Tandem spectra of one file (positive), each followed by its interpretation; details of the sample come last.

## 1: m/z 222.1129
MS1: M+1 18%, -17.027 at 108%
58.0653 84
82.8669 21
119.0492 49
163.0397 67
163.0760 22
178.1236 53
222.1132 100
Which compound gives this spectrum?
Composition C12H16NO3+; not identified further. It comes off at 119 s. Energy setting: 30.
Assigned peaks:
- 58.0653 = C3H8N+
- 119.0492 = C8H7O+
- 163.0397 = C9H7O3+ loss of C3H9N
- 163.0760 = C10H11O2+ loss of C2H5NO
- 178.1236 = C11H16NO+ loss of CO2
- 222.1132 = precursor
Ranked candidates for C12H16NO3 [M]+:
- 0.09 C[N+](C)(C)CC(=O)c1ccc(C(=O)O)cc1 (in silico)
- 0.07 C[N+](C)(C)C(C(=O)O)C(=O)c1ccccc1 (in silico)
- 0.84 other

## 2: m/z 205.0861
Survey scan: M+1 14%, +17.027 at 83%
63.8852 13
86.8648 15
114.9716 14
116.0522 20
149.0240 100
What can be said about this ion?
Composition C12H13O3+; not identified further. It comes off at 121 s. Energy setting: 30.
Assigned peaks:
- 149.0240 = C8H5O3+ loss of C4H8
Ranked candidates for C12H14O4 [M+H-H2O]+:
- 0.14 Monobutyl phthalate, CCCCOC(=O)c1ccccc1C(=O)O
- 0.86 other

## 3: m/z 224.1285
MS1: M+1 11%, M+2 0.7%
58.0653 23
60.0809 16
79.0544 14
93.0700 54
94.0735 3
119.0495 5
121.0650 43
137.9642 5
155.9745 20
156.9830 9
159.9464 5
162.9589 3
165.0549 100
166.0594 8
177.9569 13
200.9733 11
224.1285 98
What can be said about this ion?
Composition C12H18NO3+; not identified further. It comes off at 123 s. Energy setting: 30.
Assigned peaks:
- 58.0653 = C3H8N+
- 60.0809 = C3H10N+
- 79.0544 = C6H7+
- 93.0700 = C7H9+
- 119.0495 = C8H7O+
- 121.0650 = C8H9O+
- 165.0549 = C9H9O3+ loss of C3H9N
- 224.1285 = precursor

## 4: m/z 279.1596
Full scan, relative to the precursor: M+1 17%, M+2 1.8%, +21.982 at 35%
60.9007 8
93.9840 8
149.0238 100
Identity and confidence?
Composition C16H23O4+; not identified further. Likely class: Benzene and substituted derivatives. It comes off at 123 s. Energy setting: 30.
Assigned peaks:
- 149.0238 = C8H5O3+
Ranked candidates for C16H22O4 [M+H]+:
- 0.34 Dibutyl phthalate, CCCCOC(=O)c1ccccc1C(=O)OCCCC
- 0.04 Octyl hydrogen phthalate, CCCCCCCCOC(=O)c1ccccc1C(=O)O
- 0.04 Diisobutyl phthalate, CC(C)COC(=O)c1ccccc1C(=O)OCC(C)C
- 0.58 other

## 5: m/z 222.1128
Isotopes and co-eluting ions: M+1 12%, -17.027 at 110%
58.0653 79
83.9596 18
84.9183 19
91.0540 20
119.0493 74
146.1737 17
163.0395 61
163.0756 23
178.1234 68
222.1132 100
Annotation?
Composition C12H16NO3+; not identified further. It comes off at 124 s. Energy setting: 30.
Assigned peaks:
- 58.0653 = C3H8N+
- 91.0540 = C7H7+
- 119.0493 = C8H7O+
- 163.0395 = C9H7O3+ loss of C3H9N
- 163.0756 = C10H11O2+ loss of C2H5NO
- 178.1234 = C11H16NO+ loss of CO2
- 222.1132 = precursor
Ranked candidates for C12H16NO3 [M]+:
- 0.09 C[N+](C)(C)CC(=O)c1ccc(C(=O)O)cc1 (in silico)
- 0.07 C[N+](C)(C)C(C(=O)O)C(=O)c1ccccc1 (in silico)
- 0.84 other

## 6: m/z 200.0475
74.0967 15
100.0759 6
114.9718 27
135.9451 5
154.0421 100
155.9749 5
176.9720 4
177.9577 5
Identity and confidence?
C9H11ClNO2+; most likely C9H10ClNO2 as [M+H]+. No structure assigned. Likely class: Carboxylic acids and derivatives. It comes off at 125 s. Energy setting: 30.
Assigned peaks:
- 100.0759 = C5H10NO+ loss of C4HClO
- 154.0421 = C8H9ClN+ loss of CH2O2
Ranked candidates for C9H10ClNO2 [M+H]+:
- 0.25 Fenclonine, NC(Cc1ccc(Cl)cc1)C(=O)O
- 0.13 3-chloro-phenylalanine, NC(Cc1cccc(Cl)c1)C(=O)O
- 0.08 2-Chloro-phenylalanine, NC(Cc1ccccc1Cl)C(=O)O
- 0.54 other

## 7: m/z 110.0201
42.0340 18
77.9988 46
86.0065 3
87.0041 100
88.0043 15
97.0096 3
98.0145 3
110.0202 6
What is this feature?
Not annotated. It comes off at 127 s. Energy setting: 30.

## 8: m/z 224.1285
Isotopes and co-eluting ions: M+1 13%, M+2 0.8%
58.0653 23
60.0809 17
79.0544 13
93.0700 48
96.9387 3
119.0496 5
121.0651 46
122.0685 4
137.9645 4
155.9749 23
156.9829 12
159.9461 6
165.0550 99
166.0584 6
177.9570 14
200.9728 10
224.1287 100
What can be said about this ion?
Composition C12H18NO3+; not identified further. It comes off at 127 s. Energy setting: 30.
Assigned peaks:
- 58.0653 = C3H8N+
- 60.0809 = C3H10N+
- 79.0544 = C6H7+
- 93.0700 = C7H9+
- 119.0496 = C8H7O+
- 121.0651 = C8H9O+
- 165.0550 = C9H9O3+ loss of C3H9N
- 224.1287 = precursor

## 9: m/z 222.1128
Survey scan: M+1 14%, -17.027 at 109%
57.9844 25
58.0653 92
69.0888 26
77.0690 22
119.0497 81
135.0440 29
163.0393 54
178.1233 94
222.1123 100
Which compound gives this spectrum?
Composition C12H16NO3+; not identified further. It comes off at 128 s. Energy setting: 30.
Assigned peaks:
- 58.0653 = C3H8N+
- 119.0497 = C8H7O+
- 135.0440 = C8H7O2+ loss of C4H9NO
- 163.0393 = C9H7O3+ loss of C3H9N
- 178.1233 = C11H16NO+ loss of CO2
- 222.1123 = precursor
Ranked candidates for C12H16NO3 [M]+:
- 0.09 C[N+](C)(C)CC(=O)c1ccc(C(=O)O)cc1 (in silico)
- 0.07 C[N+](C)(C)C(C(=O)O)C(=O)c1ccccc1 (in silico)
- 0.84 other

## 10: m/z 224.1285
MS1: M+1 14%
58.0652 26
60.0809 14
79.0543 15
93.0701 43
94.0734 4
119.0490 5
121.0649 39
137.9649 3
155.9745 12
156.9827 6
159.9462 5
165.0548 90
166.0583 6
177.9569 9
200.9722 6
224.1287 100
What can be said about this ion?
Composition C12H18NO3+; not identified further. It comes off at 131 s. Energy setting: 30.
Assigned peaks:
- 58.0652 = C3H8N+
- 60.0809 = C3H10N+
- 79.0543 = C6H7+
- 93.0701 = C7H9+
- 119.0490 = C8H7O+
- 121.0649 = C8H9O+
- 165.0548 = C9H9O3+ loss of C3H9N
- 224.1287 = precursor

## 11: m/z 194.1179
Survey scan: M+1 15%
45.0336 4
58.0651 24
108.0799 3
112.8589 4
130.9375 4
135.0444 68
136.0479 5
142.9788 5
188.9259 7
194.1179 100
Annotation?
Composition C11H16NO2+; not identified further. It comes off at 131 s. Energy setting: 30.
Assigned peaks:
- 45.0336 = C2H5O+
- 58.0651 = C3H8N+
- 135.0444 = C8H7O2+ loss of C3H9N
- 194.1179 = precursor
Ranked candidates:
- 0.38 (3-carboxyphenyl)methyl-trimethylazanium, C[N+](C)(C)Cc1cccc(C(=O)O)c1 as [M]+
- 0.14 (4-carboxyphenyl)methyl-trimethylazanium, C[N+](C)(C)Cc1ccc(C(=O)O)cc1 as [M]+
- 0.05 1,3-Benzodioxolylbutanamine, CCC(N)Cc1ccc2c(c1)OCO2 as [M+H]+
- 0.43 other

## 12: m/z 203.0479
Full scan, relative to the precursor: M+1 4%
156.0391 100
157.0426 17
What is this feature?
No confident match or formula. It comes off at 133 s. Energy setting: 30.

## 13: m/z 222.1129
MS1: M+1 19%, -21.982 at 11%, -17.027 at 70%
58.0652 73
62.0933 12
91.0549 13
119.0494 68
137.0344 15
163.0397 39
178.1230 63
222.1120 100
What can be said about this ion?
Composition C12H16NO3+; not identified further. It comes off at 133 s. Energy setting: 30.
Assigned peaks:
- 58.0652 = C3H8N+
- 91.0549 = C7H7+
- 119.0494 = C8H7O+
- 163.0397 = C9H7O3+ loss of C3H9N
- 178.1230 = C11H16NO+ loss of CO2
- 222.1120 = precursor
Ranked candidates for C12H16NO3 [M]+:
- 0.09 C[N+](C)(C)CC(=O)c1ccc(C(=O)O)cc1 (in silico)
- 0.07 C[N+](C)(C)C(C(=O)O)C(=O)c1ccccc1 (in silico)
- 0.84 other

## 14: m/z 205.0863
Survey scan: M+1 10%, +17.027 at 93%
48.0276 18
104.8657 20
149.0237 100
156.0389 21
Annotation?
Composition C12H13O3+; not identified further. It comes off at 134 s. Energy setting: 30.
Assigned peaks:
- 149.0237 = C8H5O3+ loss of C4H8
Ranked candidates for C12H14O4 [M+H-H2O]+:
- 0.11 Monobutyl phthalate, CCCCOC(=O)c1ccccc1C(=O)O
- 0.89 other

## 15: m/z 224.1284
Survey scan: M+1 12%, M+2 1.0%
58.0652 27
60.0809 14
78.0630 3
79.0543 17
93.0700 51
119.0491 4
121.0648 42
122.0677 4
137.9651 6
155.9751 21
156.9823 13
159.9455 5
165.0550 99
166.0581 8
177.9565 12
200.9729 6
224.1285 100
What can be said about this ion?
Composition C12H18NO3+; not identified further. It comes off at 135 s. Energy setting: 30.
Assigned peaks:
- 58.0652 = C3H8N+
- 60.0809 = C3H10N+
- 79.0543 = C6H7+
- 93.0700 = C7H9+
- 119.0491 = C8H7O+
- 121.0648 = C8H9O+
- 165.0550 = C9H9O3+ loss of C3H9N
- 224.1285 = precursor

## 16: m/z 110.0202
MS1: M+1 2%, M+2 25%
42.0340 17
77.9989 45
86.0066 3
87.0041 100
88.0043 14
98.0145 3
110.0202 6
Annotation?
Not annotated. It comes off at 136 s. Energy setting: 30.

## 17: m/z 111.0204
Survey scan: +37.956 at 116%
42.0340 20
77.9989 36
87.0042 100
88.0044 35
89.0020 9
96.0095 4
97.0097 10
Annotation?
Unassigned. It comes off at 136 s. Energy setting: 30.

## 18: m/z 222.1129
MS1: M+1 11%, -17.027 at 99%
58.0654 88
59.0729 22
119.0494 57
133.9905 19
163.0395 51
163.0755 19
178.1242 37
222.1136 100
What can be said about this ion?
Composition C12H16NO3+; not identified further. It comes off at 137 s. Energy setting: 30.
Assigned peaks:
- 58.0654 = C3H8N+
- 119.0494 = C8H7O+
- 163.0395 = C9H7O3+ loss of C3H9N
- 163.0755 = C10H11O2+ loss of C2H5NO
- 222.1136 = precursor
Ranked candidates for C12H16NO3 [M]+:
- 0.09 C[N+](C)(C)CC(=O)c1ccc(C(=O)O)cc1 (in silico)
- 0.07 C[N+](C)(C)C(C(=O)O)C(=O)c1ccccc1 (in silico)
- 0.84 other

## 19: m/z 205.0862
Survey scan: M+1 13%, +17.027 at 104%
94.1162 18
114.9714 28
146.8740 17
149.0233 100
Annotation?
Composition C12H13O3+; not identified further. It comes off at 138 s. Energy setting: 30.
Assigned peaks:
- 149.0233 = C8H5O3+ loss of C4H8
Ranked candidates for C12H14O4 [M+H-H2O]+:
- 0.11 Monobutyl phthalate, CCCCOC(=O)c1ccccc1C(=O)O
- 0.89 other

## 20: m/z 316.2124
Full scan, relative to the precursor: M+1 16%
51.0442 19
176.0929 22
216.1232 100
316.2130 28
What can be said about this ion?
Composition C16H30NO5+; not identified further. It comes off at 138 s. Energy setting: 30.
Assigned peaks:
- 176.0929 = C7H14NO4+
- 216.1232 = C10H18NO4+
- 316.2130 = precursor
Ranked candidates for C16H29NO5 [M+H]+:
- 0.09 COC(=O)CCC(=O)OCCN1C(C)(C)CC(O)CC1(C)C
- 0.04 C=C(CC(=O)OC)OOCCN1C(C)(C)CC(O)CC1(C)C
- 0.87 other

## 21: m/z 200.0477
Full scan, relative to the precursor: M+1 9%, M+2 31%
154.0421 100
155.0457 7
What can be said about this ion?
C9H11ClNO2+; most likely C9H10ClNO2 as [M+H]+. No structure assigned. Likely class: Carboxylic acids and derivatives. It comes off at 139 s. Energy setting: 30.
Assigned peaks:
- 154.0421 = C8H9ClN+ loss of CH2O2
Ranked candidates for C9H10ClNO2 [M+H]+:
- 0.25 Fenclonine, NC(Cc1ccc(Cl)cc1)C(=O)O
- 0.13 3-chloro-phenylalanine, NC(Cc1cccc(Cl)c1)C(=O)O
- 0.08 2-Chloro-phenylalanine, NC(Cc1ccccc1Cl)C(=O)O
- 0.54 other

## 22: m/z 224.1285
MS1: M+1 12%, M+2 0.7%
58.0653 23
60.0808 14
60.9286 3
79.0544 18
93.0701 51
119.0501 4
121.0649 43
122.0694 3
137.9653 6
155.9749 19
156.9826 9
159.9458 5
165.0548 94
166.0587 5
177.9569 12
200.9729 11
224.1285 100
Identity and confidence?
Composition C12H18NO3+; not identified further. It comes off at 140 s. Energy setting: 30.
Assigned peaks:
- 58.0653 = C3H8N+
- 60.0808 = C3H10N+
- 79.0544 = C6H7+
- 93.0701 = C7H9+
- 119.0501 = C8H7O+
- 121.0649 = C8H9O+
- 165.0548 = C9H9O3+ loss of C3H9N
- 224.1285 = precursor

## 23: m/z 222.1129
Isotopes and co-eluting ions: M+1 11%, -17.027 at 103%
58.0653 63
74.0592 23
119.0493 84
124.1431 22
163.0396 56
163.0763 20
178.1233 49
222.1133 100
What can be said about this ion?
Composition C12H16NO3+; not identified further. It comes off at 142 s. Energy setting: 30.
Assigned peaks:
- 58.0653 = C3H8N+
- 74.0592 = C3H8NO+
- 119.0493 = C8H7O+
- 163.0396 = C9H7O3+ loss of C3H9N
- 163.0763 = C10H11O2+ loss of C2H5NO
- 178.1233 = C11H16NO+ loss of CO2
- 222.1133 = precursor
Ranked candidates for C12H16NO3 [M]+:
- 0.09 C[N+](C)(C)CC(=O)c1ccc(C(=O)O)cc1 (in silico)
- 0.07 C[N+](C)(C)C(C(=O)O)C(=O)c1ccccc1 (in silico)
- 0.84 other

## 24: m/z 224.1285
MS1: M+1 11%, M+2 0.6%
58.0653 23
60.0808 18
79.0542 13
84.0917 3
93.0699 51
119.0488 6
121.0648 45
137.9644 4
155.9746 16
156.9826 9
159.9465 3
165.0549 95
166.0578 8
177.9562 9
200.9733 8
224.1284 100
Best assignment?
Composition C12H18NO3+; not identified further. It comes off at 144 s. Energy setting: 30.
Assigned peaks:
- 58.0653 = C3H8N+
- 60.0808 = C3H10N+
- 79.0542 = C6H7+
- 93.0699 = C7H9+
- 119.0488 = C8H7O+
- 121.0648 = C8H9O+
- 165.0549 = C9H9O3+ loss of C3H9N
- 224.1284 = precursor

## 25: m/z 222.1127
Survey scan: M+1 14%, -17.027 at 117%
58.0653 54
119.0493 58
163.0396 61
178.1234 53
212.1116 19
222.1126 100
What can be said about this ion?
Composition C12H16NO3+; not identified further. It comes off at 146 s. Energy setting: 30.
Assigned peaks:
- 58.0653 = C3H8N+
- 119.0493 = C8H7O+
- 163.0396 = C9H7O3+ loss of C3H9N
- 178.1234 = C11H16NO+ loss of CO2
- 222.1126 = precursor

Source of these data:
Acquired on: Thermo Orbitrap Exploris 120
Method: positive ion mode
Material: sterilized milk culture
Strain: isolate B61
Treatment: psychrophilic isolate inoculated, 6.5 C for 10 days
Group: psychrophile
Sample: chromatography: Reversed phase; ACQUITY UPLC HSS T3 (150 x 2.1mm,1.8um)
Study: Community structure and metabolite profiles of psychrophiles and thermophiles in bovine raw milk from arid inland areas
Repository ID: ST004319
